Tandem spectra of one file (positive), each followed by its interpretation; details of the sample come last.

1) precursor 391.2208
123.0532 (3.95)(C4H8N2NaO+) 149.0235 (9.66)(C8H5O3+) 151.0479 (10.38)(C5H8N2NaO2+) 152.0320 (9.64)(C5H7NNaO3+) 169.0586 (9.07)(C5H10N2NaO3+) 244.1673 (13.51)(C14H23NNaO+ (loss of C5H9NO4)) 263.1621 (11.61)(C14H24NaO3+ (loss of C5H8N2O2)) 346.1997 (5.79)(C18H29NNaO4+ (loss of CH3NO)) 374.1942 (13.61)(C19H29NNaO5+ (loss of NH3)) 391.2206 (100.00)(precursor)
Which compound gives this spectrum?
Likely formula C19H32N2O5 ([M+Na]+, ion C19H32N2NaO5+). tR 266 s.

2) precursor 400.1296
84.0809 (9.50) 120.0446 (7.84)(C7H6NO+) 142.1229 (7.96) 144.1385 (9.68) 253.0976 (14.26)(C15H13N2O2+ (loss of C8H5NO2)) 263.0824 (9.08)(C16H11N2O2+ (loss of C7H7NO2)) 354.1245 (8.13)(C22H16N3O2+ (loss of CH2O2)) 364.1084 (31.05)(C23H14N3O2+ (loss of 2 H2O)) 382.1191 (100.00)(C23H16N3O3+ (loss of H2O)) 400.1299 (42.80)(precursor)
Best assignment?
Likely formula C23H17N3O4 ([M+H]+, ion C23H18N3O4+). tR 267 s.

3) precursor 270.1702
56.0500 (12.59)(C3H6N+) 67.0546 (24.24)(C5H7+) 74.0604 (37.79)(C3H8NO+ (loss of C11H16O3)) 81.0701 (17.46)(C6H9+ (loss of C8H15NO4)) 102.0551 (55.13)(C4H8NO2+ (loss of C10H16O2)) 120.0656 (100.00)(C4H10NO3+ (loss of C10H14O)) 133.1012 (12.98)(C10H13+ (loss of C4H11NO4)) 224.1650 (9.29)(C13H22NO2+ (loss of CH2O2)) 252.1598 (13.49)(C14H22NO3+ (loss of H2O)) 270.1703 (15.01)(precursor)
What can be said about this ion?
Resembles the [M+H-H2O]+ spectrum of 3-hydroxylauroyl threonine (CCCCCCCCCC(O)CC(=O)NC(C(=O)O)C(C)O, m/z 300.2169); the precursor differs by -C2H6. 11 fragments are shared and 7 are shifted. That gives C14H24NO4+. The link is tentative. tR 268 s.

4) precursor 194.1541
55.0548 (7.82)(C4H7+ (loss of C8H13NO)) 58.0657 (17.79)(C3H8N+ (loss of C9H12O)) 69.0702 (7.80)(C5H9+ (loss of C7H11NO)) 72.0811 (100.00)(C4H10N+ (loss of C8H10O)) 81.0700 (6.84)(C6H9+ (loss of C6H11NO)) 95.0857 (21.59)(C7H11+ (loss of C5H9NO)) 98.0602 (4.66)(C5H8NO+ (loss of C7H12)) 126.0915 (14.50)(C7H12NO+ (loss of C5H8)) 135.0442 (51.08) 194.1538 (60.97)(precursor)
Best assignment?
The ion is C12H20NO+. tR 268 s.

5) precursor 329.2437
84.0810 (33.96)(C5H10N+) 126.0915 (100.00)(C7H12NO+) 143.1180 (6.67)(C7H15N2O+ (loss of C10H18O3)) 189.1235 (26.88)(C8H17N2O3+ (loss of C9H16O))
What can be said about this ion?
Likely formula C17H32N2O4 ([M+H]+, ion C17H33N2O4+). Class: Carboxylic acids and derivatives. tR 269 s.

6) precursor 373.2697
83.0606 (12.74)(C4H7N2+) 84.0445 (21.25)(C4H6NO+) 101.0710 (10.06)(C4H9N2O+) 129.0659 (51.81)(C5H9N2O2+) 130.0500 (100.00)(C5H8NO3+) 147.0765 (41.58)(C5H11N2O3+) 209.1903 (8.33)(C14H25O+ (loss of C5H12N2O4)) 226.2168 (6.29)(C14H28NO+ (loss of C5H9NO4)) 338.2332 (5.26)(C19H32NO4+ (loss of H2O + NH3)) 355.2596 (10.71)(C19H35N2O4+ (loss of H2O))
Which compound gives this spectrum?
Likely formula C19H36N2O5 ([M+H]+, ion C19H37N2O5+). Class: Carboxylic acids and derivatives. tR 269 s.
Possible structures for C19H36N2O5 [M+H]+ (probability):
3-hydroxytetradecanoyl glutamine, CCCCCCCCCCCC(O)CC(=O)NC(CCC(N)=O)C(=O)O (in silico) 0.12
none of these 0.88

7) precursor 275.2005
81.0700 (13.22)(C6H9+ (loss of C12H18O2)) 91.0543 (9.34)(C7H7+ (loss of C11H20O2)) 95.0856 (10.93)(C7H11+ (loss of C11H16O2)) 105.0700 (14.38)(C8H9+ (loss of C10H18O2)) 119.0856 (15.08)(C9H11+ (loss of C9H16O2)) 133.1012 (18.48)(C10H13+ (loss of C8H14O2)) 147.1169 (14.20)(C11H15+ (loss of C7H12O2)) 159.1168 (9.80)(C12H15+ (loss of C6H12O2)) 257.1904 (9.81)(C18H25O+ (loss of H2O)) 275.2009 (100.00)(precursor)
Best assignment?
The ion is C18H27O2+. Class: Fatty Acyls. tR 270 s.

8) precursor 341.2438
84.0810 (34.01)(C5H10N+) 126.0914 (100.00)(C7H12NO+) 143.1180 (6.34)(C7H15N2O+ (loss of C11H18O3)) 189.1235 (29.10)(C8H17N2O3+ (loss of C10H16O))
Best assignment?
Likely formula C18H32N2O4 ([M+H]+, ion C18H33N2O4+). Class: Carboxylic acids and derivatives. tR 270 s.

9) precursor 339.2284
84.0810 (38.40)(C5H10N+) 126.0914 (100.00)(C7H12NO+) 143.1180 (5.63)(C7H15N2O+ (loss of C11H16O3)) 151.1119 (4.26)(C10H15O+ (loss of C8H16N2O3)) 189.1235 (19.08)(C8H17N2O3+ (loss of C10H14O))
Which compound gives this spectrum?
Likely formula C18H30N2O4 ([M+H]+, ion C18H31N2O4+). Class: Carboxylic acids and derivatives. tR 270 s.

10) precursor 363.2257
150.0891 (0.89)(C7H13NNaO+) 165.1001 (21.07)(C7H14N2NaO+ (loss of C11H18O3)) 166.0841 (20.00)(C7H13NNaO2+ (loss of C11H19NO2)) 211.1055 (15.16)(C8H16N2NaO3+ (loss of C10H16O)) 345.2149 (0.98)(C18H30N2NaO3+ (loss of H2O)) 363.2260 (100.00)(precursor)
Best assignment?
Likely formula C18H32N2O4 ([M+Na]+, ion C18H32N2NaO4+). Class: Carboxylic acids and derivatives. tR 270 s.

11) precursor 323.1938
84.0811 (1.09) 123.0529 (2.61)(C4H8N2NaO+) 124.0369 (1.52)(C4H7NNaO2+ (loss of C11H21NO2)) 126.0914 (2.23) 130.0501 (1.40) 151.0480 (11.76)(C5H8N2NaO2+ (loss of C10H20O2)) 152.0320 (11.24)(C5H7NNaO3+ (loss of C10H21NO)) 169.0585 (15.41)(C5H10N2NaO3+ (loss of C10H18O)) 306.1678 (8.35)(C15H25NNaO4+ (loss of NH3)) 323.1945 (100.00)(precursor)
What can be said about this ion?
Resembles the [M+Na]+ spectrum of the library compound (CCCC(=O)NC(CCC(N)=O)C(=O)O, m/z 239.1002); the precursor differs by +C6H12. (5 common, 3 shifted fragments) That gives C15H28N2O4 ([M+Na]+). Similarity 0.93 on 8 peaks. tR 271 s.

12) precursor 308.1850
57.0704 (17.64)(C4H9+ (*CCCC)) 119.0492 (6.46)(C8H7O+ (loss of C9H19NO3)) 123.0440 (7.72)(C7H7O2+ (loss of C10H19NO2)) 124.0758 (6.89) 127.1118 (4.80)(C8H15O+ (*C(=O)CCCCCCC)) 136.0758 (100.00)(C8H10NO+ tyrosine immonium) 147.0441 (6.07)(C9H7O2+ (loss of C8H19NO2)) 165.0548 (54.10)(C9H9O3+ (*C(Cc1ccc(O)cc1)C(=O)O)) 182.0813 (67.19)(C9H12NO3+ (*NC(Cc1ccc(O)cc1)C(=O)O)) 290.2116 (28.54)
Identity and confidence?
Level 2: Tyr-C8:0 | C17H25NO4 | [M+H]+ | C(CCCC)CCC(=O)NC(Cc1ccc(O)cc1)C(=O)O A positional isomer or stereoisomer could give the same spectrum. Belongs to Carboxylic acids and derivatives. tR 271 s.

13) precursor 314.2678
69.0703 (5.36)(C5H9+) 70.0655 (8.02)(C4H8N+) 71.0859 (4.12)(C5H11+) 113.0710 (7.54) 128.1435 (100.00)(C8H18N+ (loss of C10H18O3)) 130.0500 (6.62)(C5H8NO3+ (loss of C13H28)) 159.0766 (12.62) 160.0804 (6.81) 168.1382 (17.03)(C10H18NO+ (loss of C8H18O2)) 186.1490 (31.81)(C10H20NO2+ (loss of C8H16O))
Annotation?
The ion is C18H36NO3+. tR 272 s.

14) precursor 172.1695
57.0704 (5.88)(C4H9+ (loss of C6H13NO)) 69.0703 (1.29)(C5H9+ (loss of C5H13NO)) 71.0860 (2.30)(C5H11+ (loss of C5H11NO)) 74.0604 (6.00)(C3H8NO+ (loss of C7H14)) 85.0480 (1.30) 88.0758 (23.28)(C4H10NO+ (loss of C6H12)) 102.0915 (13.04)(C5H12NO+ (loss of C5H10)) 116.1071 (2.90)(C6H14NO+ (loss of C4H8)) 131.0537 (1.45) 172.1698 (100.00)(precursor)
Identity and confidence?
Likely formula C10H21NO ([M+H]+, ion C10H22NO+). tR 272 s.
Possible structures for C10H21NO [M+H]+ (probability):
Decanamide, CCCCCCCCCC(N)=O 0.59
none of these 0.41

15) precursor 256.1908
71.0859 (2.93)(C5H11+ (loss of C9H15NO3)) 83.0606 (2.88) 84.0446 (14.77)(C4H6NO+ (loss of C10H20O2)) 95.0856 (2.64)(C7H11+ (loss of C7H15NO3)) 102.0550 (11.97)(C4H8NO2+ (loss of C10H18O)) 155.1430 (2.82)(C10H19O+ (loss of C4H7NO2)) 173.1733 (5.40) 180.1748 (9.70)(C12H22N+ (loss of C2H4O3)) 210.1854 (32.10)(C13H24NO+ (loss of CH2O2)) 256.1909 (100.00)(precursor)
Which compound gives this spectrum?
The ion is C14H26NO3+. Class: Carboxylic acids and derivatives. tR 274 s.

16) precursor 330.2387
70.0655 (23.17) 71.0859 (17.60) 85.1014 (10.35)(C6H13+ (*CCCCCC)) 95.0856 (10.75)(C7H11+) 113.0710 (29.96)(C5H9N2O+) 114.0550 (11.23)(C5H8NO2+) 115.0867 (18.13)(C5H11N2O+) 155.1431 (18.35)(C10H19O+ (*C(=O)CCCCCCCCC)) 159.0766 (100.00)(C6H11N2O3+ (*C(CCCNC(N)=O)C(=O)O)) 313.2123 (19.75)(C16H29N2O4+ (loss of NH3))
Annotation?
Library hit: CCCCCCCCCC(=O)NC(CCCNC(N)=O)C(=O)O; C16H31N3O4; [M+H]+. Stereochemistry is not determined. tR 275 s.

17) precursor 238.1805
84.0446 (100.00)(C4H6NO+ (loss of C10H18O)) 210.1855 (42.19)(C13H24NO+ (loss of CO)) 238.1803 (17.13)(precursor)
What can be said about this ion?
The ion is C14H24NO2+. tR 276 s.

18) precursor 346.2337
70.0655 (5.83)(C4H8N+) 86.0602 (60.40)(C4H8NO+) 114.0551 (23.85)(C5H8NO2+) 116.0707 (5.62)(C5H10NO2+) 131.0816 (100.00)(C5H11N2O2+) 146.0925 (5.24)(C5H12N3O2+) 149.0922 (16.65)(C5H13N2O3+ (loss of C11H19NO2)) 192.0979 (27.76)(C6H14N3O4+ (loss of C10H18O)) 285.2175 (24.69)(C15H29N2O3+ (loss of CH3NO2))
Which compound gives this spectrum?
Likely formula C16H31N3O5 ([M+H]+, ion C16H32N3O5+). tR 277 s.

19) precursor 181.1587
55.0548 (26.51)(C4H7+ (loss of C8H14O)) 69.0702 (32.69)(C5H9+ (loss of C7H12O)) 81.0701 (38.23)(C6H9+ (loss of C6H12O)) 83.0857 (60.06)(C6H11+ (loss of C6H10O)) 95.0856 (32.54)(C7H11+ (loss of C5H10O)) 97.1012 (34.64)(C7H13+ (loss of C5H8O)) 107.0856 (39.16)(C8H11+ (loss of C4H10O)) 121.1012 (32.71)(C9H13+ (loss of C3H8O)) 163.1483 (81.69)(C12H19+ (loss of H2O)) 181.1588 (100.00)(precursor)
What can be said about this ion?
The ion is C12H21O+. tR 277 s.

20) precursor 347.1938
86.0602 (14.39)(C4H8NO+) 114.0552 (6.43)(C5H8NO2+) 131.0817 (21.68)(C5H11N2O2+) 132.0854 (8.95) 151.0480 (14.07)(C5H8N2NaO2+ (loss of C12H20O2)) 152.0320 (10.85)(C5H7NNaO3+ (loss of C12H21NO)) 169.0586 (13.57)(C5H10N2NaO3+ (loss of C12H18O)) 286.2208 (6.59) 330.1679 (7.91)(C17H25NNaO4+ (loss of NH3)) 347.1946 (100.00)(precursor)
What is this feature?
Likely formula C17H28N2O4 ([M+Na]+, ion C17H28N2NaO4+). Class: Carboxylic acids and derivatives. tR 278 s.

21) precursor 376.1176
158.0601 (11.65)(C10H8NO+) 185.0602 (11.60)(C12H9O2+ (loss of C10H9NO3)) 213.0548 (32.47)(C13H9O3+ (loss of C9H9NO2)) 274.1233 (29.39)(C19H16NO+ (loss of C3H2O4)) 284.1076 (38.16)(C20H14NO+ (loss of C2H4O4)) 302.1180 (71.44)(C20H16NO2+ (loss of C2H2O3)) 312.1024 (27.32)(C21H14NO2+ (loss of CH2O2 + H2O)) 330.1128 (94.97)(C21H16NO3+ (loss of CH2O2)) 358.1079 (100.00)(C22H16NO4+ (loss of H2O)) 376.1182 (37.65)(precursor)
Which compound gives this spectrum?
Likely formula C22H17NO5 ([M+H]+, ion C22H18NO5+). tR 278 s.

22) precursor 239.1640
69.0703 (51.95)(C5H9+ (loss of C9H14O3)) 71.0859 (80.66)(C5H11+ (loss of C9H12O3)) 81.0701 (27.00)(C6H9+ (loss of C8H14O3)) 95.0856 (38.06)(C7H11+ (loss of C7H12O3)) 99.0805 (100.00)(C6H11O+ (loss of C8H12O2)) 107.0493 (27.34)(C7H7O+ (loss of C7H16O2)) 155.0705 (60.25)(C8H11O3+ (loss of C6H12)) 179.1432 (31.13)(C12H19O+ (loss of C2H4O2)) 197.1538 (35.96)(C12H21O2+ (loss of C2H2O)) 239.1639 (46.22)(precursor)
What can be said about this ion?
The ion is C14H23O3+. tR 279 s.

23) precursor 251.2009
57.0340 (40.28)(C3H5O+ (loss of C13H22O)) 67.0546 (37.84)(C5H7+ (loss of C11H20O2)) 81.0701 (60.25)(C6H9+ (loss of C10H18O2)) 95.0856 (72.71)(C7H11+ (loss of C9H16O2)) 109.1013 (46.00)(C8H13+ (loss of C8H14O2)) 121.1013 (49.32)(C9H13+ (loss of C7H14O2)) 135.1169 (34.62)(C10H15+ (loss of C6H12O2)) 161.1327 (87.01)(C12H17+ (loss of C4H10O2)) 215.1798 (73.58)(C16H23+ (loss of 2 H2O)) 251.2009 (100.00)(precursor)
Best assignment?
The ion is C16H27O2+. tR 280 s.
Possible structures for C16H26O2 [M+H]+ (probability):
hexadeca-6,10-diene-2,15-dione, CC(=O)CCCC=CCCC=CCCCC(C)=O 0.18
none of these 0.82

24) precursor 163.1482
67.0546 (9.58)(C5H7+ (loss of C7H12)) 69.0703 (7.35)(C5H9+ (loss of C7H10)) 79.0545 (19.17)(C6H7+ (loss of C6H12)) 81.0701 (30.59)(C6H9+ (loss of C6H10)) 93.0700 (34.86)(C7H9+ (loss of C5H10)) 95.0856 (27.81)(C7H11+ (loss of C5H8)) 107.0856 (51.86)(C8H11+ (loss of C4H8)) 121.1013 (63.53)(C9H13+ (loss of C3H6)) 135.1169 (9.72)(C10H15+ (loss of C2H4)) 163.1483 (100.00)(precursor)
Best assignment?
The ion is C12H19+. tR 280 s.

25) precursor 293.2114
81.0701 (29.71)(C6H9+) 93.0700 (19.12)(C7H9+) 95.0857 (24.76)(C7H11+ (loss of C11H18O3)) 107.0857 (31.15)(C8H11+ (loss of C10H18O3)) 109.0649 (20.52)(C7H9O+ (loss of C11H20O2)) 119.0857 (21.22)(C9H11+ (loss of C9H18O3)) 123.0806 (23.43)(C8H11O+ (loss of C10H18O2)) 219.1749 (19.79)(C15H23O+ (loss of C3H6O2)) 275.2010 (90.82)(C18H27O2+ (loss of H2O)) 293.2110 (100.00)(precursor)
Identity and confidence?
The ion is C18H29O3+. Class: Fatty Acyls. tR 281 s.

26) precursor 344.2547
71.0859 (9.14)(C5H11+) 81.0701 (7.32)(C6H9+) 84.0810 (46.68)(C5H10N+) 85.1013 (6.28)(C6H13+) 95.0856 (6.23)(C7H11+) 127.0867 (58.06)(C6H11N2O+) 128.0707 (18.95)(C6H10NO2+) 155.1432 (11.18)(C10H19O+ (loss of C7H15N3O3)) 173.0923 (100.00)(C7H13N2O3+ (loss of C10H21NO)) 327.2283 (28.88)
What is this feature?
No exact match. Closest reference: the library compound, CCCCCCCCCC(=O)NC(CCCNC(N)=O)C(=O)O ([M+H]+ 330.2387), shifted by +14.0157 (+CH2). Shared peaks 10, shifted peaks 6. That gives C17H33N3O4 ([M+H]+). Reads as one more CH2 (methylated form or homolog). The formula is firmer than the structure. tR 281 s.

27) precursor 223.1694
71.0859 (71.63)(C5H11+ (loss of C9H12O2)) 79.0545 (19.02)(C6H7+ (loss of C8H16O2)) 93.0700 (16.24)(C7H9+ (loss of C7H14O2)) 99.0806 (100.00)(C6H11O+ (loss of C8H12O)) 107.0857 (33.13)(C8H11+ (loss of C6H12O2)) 109.0650 (21.18)(C7H9O+ (loss of C7H14O)) 121.1013 (19.54)(C9H13+ (loss of C5H10O2)) 187.1484 (22.17)(C14H19+ (loss of 2 H2O)) 205.1591 (46.44)(C14H21O+ (loss of H2O)) 223.1697 (45.73)(precursor)
What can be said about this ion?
The ion is C14H23O2+. tR 281 s.

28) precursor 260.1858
57.0704 (6.07)(C4H9+ (*CCCC)) 60.0449 (24.16)(C2H6NO+) 71.0859 (10.86)(C5H11+ (*CCCCC)) 81.0701 (5.02)(C6H9+ (loss of C7H17NO4)) 85.1014 (6.28)(C6H13+ (*CCCCCC)) 88.0395 (12.95)(C3H6NO2+ (loss of C10H20O2)) 95.0857 (6.48)(C7H11+ (loss of C6H15NO4)) 106.0501 (100.00)(C3H8NO3+ (loss of C10H18O)) 155.1433 (6.60)(C10H19O+ (*C(=O)CCCCCCCCC))
Which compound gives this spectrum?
[M+H]+ of Ser-C10:0 (C13H25NO4); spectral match. OC(=O)C(CO)NC(=O)CCCCCCCCC. tR 282 s.

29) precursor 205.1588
93.0701 (12.90)(C7H9+ (loss of C7H12O)) 107.0857 (12.74)(C8H11+ (loss of C6H10O)) 121.1013 (22.20)(C9H13+ (loss of C5H8O)) 131.0857 (14.27)(C10H11+ (loss of C4H10O)) 133.1013 (12.61)(C10H13+ (loss of C4H8O)) 135.0807 (13.71)(C9H11O+ (loss of C5H10)) 145.1015 (11.75)(C11H13+ (loss of C3H8O)) 149.0964 (22.64)(C10H13O+ (loss of C4H8)) 187.1484 (27.47)(C14H19+ (loss of H2O)) 205.1591 (100.00)(precursor)
What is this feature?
The ion is C14H21O+. May be an in-source fragment of scan 27. tR 282 s.

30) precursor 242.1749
55.0548 (10.06)(C4H7+ (loss of C9H17NO3)) 57.0705 (10.70)(C4H9+ (loss of C9H15NO3)) 60.0450 (24.87) 70.0656 (29.76)(C4H8N+ (loss of C9H16O3)) 72.0812 (62.11)(C4H10N+ (loss of C9H14O3)) 97.1014 (9.64)(C7H13+ (loss of C6H11NO3)) 116.0708 (61.52)(C5H10NO2+ (loss of C8H14O)) 118.0864 (40.45)(C5H12NO2+ (loss of C8H12O)) 196.1699 (48.34)(C12H22NO+ (loss of CH2O2)) 242.1756 (100.00)(precursor)
What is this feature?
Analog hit: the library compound | CCCCCCCCC(=O)NC(CCC)C(=O)O | [M+H]+ | delta -16.0313 | -CH4. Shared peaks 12, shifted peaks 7. That gives C13H23NO3 ([M+H]+). The scaffold is a hypothesis. tR 283 s.

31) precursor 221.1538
91.0543 (20.01)(C7H7+ (loss of C7H14O2)) 93.0700 (30.47)(C7H9+ (loss of C7H12O2)) 105.0701 (35.74)(C8H9+ (loss of C6H12O2)) 107.0857 (23.54)(C8H11+ (loss of C6H10O2)) 119.0857 (53.81)(C9H11+ (loss of C5H10O2)) 133.1013 (23.55)(C10H13+ (loss of C4H8O2)) 161.1327 (100.00)(C12H17+ (loss of C2H4O2)) 185.1328 (22.47)(C14H17+ (loss of 2 H2O)) 203.1434 (34.08)(C14H19O+ (loss of H2O)) 221.1540 (60.84)(precursor)
Best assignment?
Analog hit: Walleminone | C=C1CC(O)C(O)C(C)C(=O)CC2C1CC2(C)C | [M+H-H2O]+ | delta -14.0157 | -CH2. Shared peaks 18, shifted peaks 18. That gives C14H21O2+. Treat the relationship as a lead only. tR 283 s.

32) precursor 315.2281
84.0447 (19.27)(C4H6NO+) 98.0602 (52.69)(C5H8NO+) 115.0868 (53.37)(C5H11N2O+) 130.0501 (49.88)(C5H8NO3+ (loss of C11H23NO)) 143.0818 (59.18)(C6H11N2O2+ (loss of C10H20O2)) 144.0658 (55.66)(C6H10NO3+ (loss of C10H21NO)) 158.1179 (59.03)(C8H16NO2+ (loss of C8H15NO2)) 159.1214 (44.21) 161.0924 (100.00)(C6H13N2O3+ (loss of C10H18O)) 187.0757 (76.07)
Best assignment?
The ion is C16H31N2O4+. Class: Carboxylic acids and derivatives. tR 283 s.

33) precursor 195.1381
57.0704 (80.27)(C4H9+ (loss of C8H10O2)) 95.0857 (40.70)(C7H11+ (loss of C5H8O2)) 109.1013 (100.00)(C8H13+ (loss of C4H6O2)) 111.0806 (49.12)(C7H11O+ (loss of C5H8O)) 125.0962 (31.93)(C8H13O+ (loss of C4H6O)) 139.0755 (30.98)(C8H11O2+ (loss of C4H8)) 149.1327 (58.15)(C11H17+ (loss of CH2O2)) 151.1483 (18.82)(C11H19+ (loss of CO2)) 167.1433 (50.29)(C11H19O+ (loss of CO)) 195.1381 (28.78)(precursor)
Identity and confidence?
The ion is C12H19O2+. tR 283 s.

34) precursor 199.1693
57.0705 (47.46)(C4H9+ (loss of C8H14O2)) 69.0703 (65.53)(C5H9+ (loss of C7H14O2)) 81.0702 (56.79)(C6H9+ (loss of C6H14O2)) 83.0858 (94.97)(C6H11+ (loss of C6H12O2)) 97.1014 (65.38)(C7H13+ (loss of C5H10O2)) 107.0857 (68.16)(C8H11+ (loss of C4H12O2)) 111.0807 (42.02)(C7H11O+ (loss of C5H12O)) 139.0756 (60.21) 163.1485 (100.00)(C12H19+ (loss of 2 H2O)) 181.1590 (41.58)(C12H21O+ (loss of H2O))
Identity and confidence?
Neutral formula C12H24O3 ([M+H-H2O]+); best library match 12-Hydroxy lauric acid, SMILES O=C(O)CCCCCCCCCCCO. Lipid shorthand: FA 12:0;O. Chain isomers are possible. (Hydroxy acids and derivatives). tR 286 s.

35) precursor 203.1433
105.0700 (7.09)(C8H9+ (loss of C6H10O)) 119.0857 (7.57)(C9H11+ (loss of C5H8O)) 133.1013 (8.79)(C10H13+ (loss of C4H6O)) 143.0857 (6.63)(C11H11+ (loss of C3H8O)) 147.0806 (19.86)(C10H11O+ (loss of C4H8)) 147.1170 (8.97)(C11H15+ (loss of C3H4O)) 159.1171 (12.73)(C12H15+ (loss of C2H4O)) 161.0963 (6.98)(C11H13O+ (loss of C3H6)) 185.1328 (13.76)(C14H17+ (loss of H2O)) 203.1434 (100.00)(precursor)
What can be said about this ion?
The ion is C14H19O+. tR 286 s.

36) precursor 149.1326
67.0547 (10.60)(C5H7+ (loss of C6H10)) 69.0703 (7.62)(C5H9+ (loss of C6H8)) 79.0545 (19.12)(C6H7+ (loss of C5H10)) 81.0702 (32.03)(C6H9+ (loss of C5H8)) 91.0544 (3.94)(C7H7+ (loss of C4H10)) 93.0701 (44.73)(C7H9+ (loss of C4H8)) 95.0857 (4.51)(C7H11+ (loss of C4H6)) 107.0857 (41.21)(C8H11+ (loss of C3H6)) 121.1013 (19.87)(C9H13+ (loss of C2H4)) 149.1328 (100.00)(precursor)
Identity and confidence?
The ion is C11H17+. Possibly formed in the source. tR 286 s.

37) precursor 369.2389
84.0446 (31.76)(C4H6NO+) 101.0711 (15.15)(C4H9N2O+) 113.0598 (14.26)(C6H9O2+) 121.1013 (10.98)(C9H13+) 129.0660 (27.20)(C5H9N2O2+) 130.0501 (100.00)(C5H8NO3+) 147.0767 (46.95)(C5H11N2O3+) 163.1483 (13.90)(C12H19+) 205.1590 (25.73)(C14H21O+ (loss of C5H12N2O4)) 223.1699 (12.09)(C14H23O2+ (loss of C5H10N2O3))
What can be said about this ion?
The ion is C19H33N2O5+. Class: Carboxylic acids and derivatives. tR 288 s.

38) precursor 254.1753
67.0546 (5.91)(C5H7+ (loss of C9H17NO3)) 81.0701 (6.98)(C6H9+ (loss of C8H15NO3)) 86.0966 (100.00)(C5H12N+ (loss of C9H12O3)) 95.0856 (42.63)(C7H11+ (loss of C7H13NO3)) 132.1020 (63.67)(C6H14NO2+ (loss of C8H10O)) 152.1071 (11.19)(C9H14NO+ (loss of C5H10O2)) 198.1854 (7.38)(C12H24NO+ (loss of C2O2)) 208.1699 (40.48)(C13H22NO+ (loss of CH2O2)) 254.1755 (10.50)(precursor)
What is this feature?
The ion is C14H24NO3+. Class: Carboxylic acids and derivatives. tR 289 s.

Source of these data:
Source given for the study: Bacteria
MS platform: Q Exactive
Strain: JB182
Dataset: Cheese culture extracts 20190516
Accession: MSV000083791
